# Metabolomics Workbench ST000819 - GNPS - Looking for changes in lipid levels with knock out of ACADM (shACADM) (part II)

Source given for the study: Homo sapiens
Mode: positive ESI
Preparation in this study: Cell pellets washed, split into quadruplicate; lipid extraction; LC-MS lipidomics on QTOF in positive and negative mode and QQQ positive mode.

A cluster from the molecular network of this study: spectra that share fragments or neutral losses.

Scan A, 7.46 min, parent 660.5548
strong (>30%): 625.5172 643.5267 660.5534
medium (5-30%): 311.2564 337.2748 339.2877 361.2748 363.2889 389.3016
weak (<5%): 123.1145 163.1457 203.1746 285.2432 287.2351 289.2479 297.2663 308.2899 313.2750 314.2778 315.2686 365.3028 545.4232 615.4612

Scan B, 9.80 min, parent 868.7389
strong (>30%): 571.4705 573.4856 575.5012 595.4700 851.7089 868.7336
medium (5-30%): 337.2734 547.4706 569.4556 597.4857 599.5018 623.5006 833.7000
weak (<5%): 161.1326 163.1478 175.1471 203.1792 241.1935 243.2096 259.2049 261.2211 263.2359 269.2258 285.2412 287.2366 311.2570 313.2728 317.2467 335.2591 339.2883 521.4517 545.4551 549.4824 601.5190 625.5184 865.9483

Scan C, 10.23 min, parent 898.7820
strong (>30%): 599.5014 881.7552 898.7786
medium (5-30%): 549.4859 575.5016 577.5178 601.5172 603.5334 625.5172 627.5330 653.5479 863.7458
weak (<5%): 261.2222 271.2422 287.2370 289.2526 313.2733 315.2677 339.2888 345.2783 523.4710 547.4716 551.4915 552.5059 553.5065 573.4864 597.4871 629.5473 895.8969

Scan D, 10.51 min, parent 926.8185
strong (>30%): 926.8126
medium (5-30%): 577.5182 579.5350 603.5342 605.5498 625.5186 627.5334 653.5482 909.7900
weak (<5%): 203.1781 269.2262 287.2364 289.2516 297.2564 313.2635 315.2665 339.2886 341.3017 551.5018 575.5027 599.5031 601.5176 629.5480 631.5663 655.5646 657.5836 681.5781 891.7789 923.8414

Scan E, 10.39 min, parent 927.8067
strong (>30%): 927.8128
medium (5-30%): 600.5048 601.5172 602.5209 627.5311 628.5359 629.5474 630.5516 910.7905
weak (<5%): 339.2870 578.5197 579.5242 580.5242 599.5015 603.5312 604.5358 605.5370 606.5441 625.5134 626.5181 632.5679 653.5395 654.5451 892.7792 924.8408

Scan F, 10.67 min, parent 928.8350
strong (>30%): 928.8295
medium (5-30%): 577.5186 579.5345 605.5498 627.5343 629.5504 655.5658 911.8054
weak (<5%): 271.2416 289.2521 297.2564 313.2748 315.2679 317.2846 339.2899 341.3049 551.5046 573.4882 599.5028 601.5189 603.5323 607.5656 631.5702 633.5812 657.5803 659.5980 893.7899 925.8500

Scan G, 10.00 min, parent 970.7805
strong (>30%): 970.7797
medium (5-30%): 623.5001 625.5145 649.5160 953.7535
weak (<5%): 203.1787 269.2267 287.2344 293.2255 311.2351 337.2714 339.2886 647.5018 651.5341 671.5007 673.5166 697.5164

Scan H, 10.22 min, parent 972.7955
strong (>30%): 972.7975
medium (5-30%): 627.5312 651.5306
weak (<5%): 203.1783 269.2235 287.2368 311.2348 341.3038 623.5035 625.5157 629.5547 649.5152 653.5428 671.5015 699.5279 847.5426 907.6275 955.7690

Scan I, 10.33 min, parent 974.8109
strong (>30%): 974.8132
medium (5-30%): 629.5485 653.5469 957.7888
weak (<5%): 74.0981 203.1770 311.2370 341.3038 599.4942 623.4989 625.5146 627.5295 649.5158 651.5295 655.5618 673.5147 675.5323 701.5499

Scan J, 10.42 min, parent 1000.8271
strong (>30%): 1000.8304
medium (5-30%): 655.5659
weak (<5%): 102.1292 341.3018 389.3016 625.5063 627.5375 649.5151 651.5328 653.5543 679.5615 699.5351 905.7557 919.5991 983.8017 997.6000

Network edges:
F vs D: delta m/z 2.0164, +H2
J vs D: delta m/z 74.0086, +C6H2
F vs C: delta m/z 30.0530, +C2H6
J vs I: delta m/z 26.0163, +C2H2
J vs H: delta m/z 28.0316, +C2H4
C vs B: delta m/z 30.0431, +C2H6
C vs A: delta m/z 238.2272, +C16H30O
E vs C: delta m/z 29.0247, +CH3N
I vs G: delta m/z 4.0303, +H4

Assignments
D: Level 3: TG 56:5 | C59H104O6 | [M+NH4]+. Only the total of carbons and double bonds is known.
F: Peaks explained: 911.8054 C59H107O6+, 655.5658 C43H75O4+, 629.5504 C41H73O4+, 627.5343 C41H71O4+, 605.5498 C39H73O4+, 579.5345 C37H71O4+. triacylglycerol; TG 56:4; C59H106O6; [M+NH4]+. Only the total of carbons and double bonds is known.
J: The ion is C65H110NO6+. Likely class: Glycerolipids.
C: [M+NH4]+ of TG 54:5, C57H100O6 (rule-based lipid annotation). Only the total of carbons and double bonds is known.
I: Lipid: TG 60:9 (C63H104O6, [M+NH4]+). Only the total of carbons and double bonds is known.
H: [M+NH4]+ of TG 60:10, C63H102O6 (rule-based lipid annotation). Only the total of carbons and double bonds is known.
B: Level 3: TG 52:6 | C55H94O6 | [M+NH4]+. Only the total of carbons and double bonds is known.
A: Likely formula C41H70O5 ([M+NH4]+, ion C41H74NO5+). Likely class: Glycerolipids.
E: Best ion formula, uncertain: C58H107N2O6+. Another ion of the same compound would help confirm this.
G: [M+NH4]+ of TG 60:11, C63H100O6 (rule-based lipid annotation).
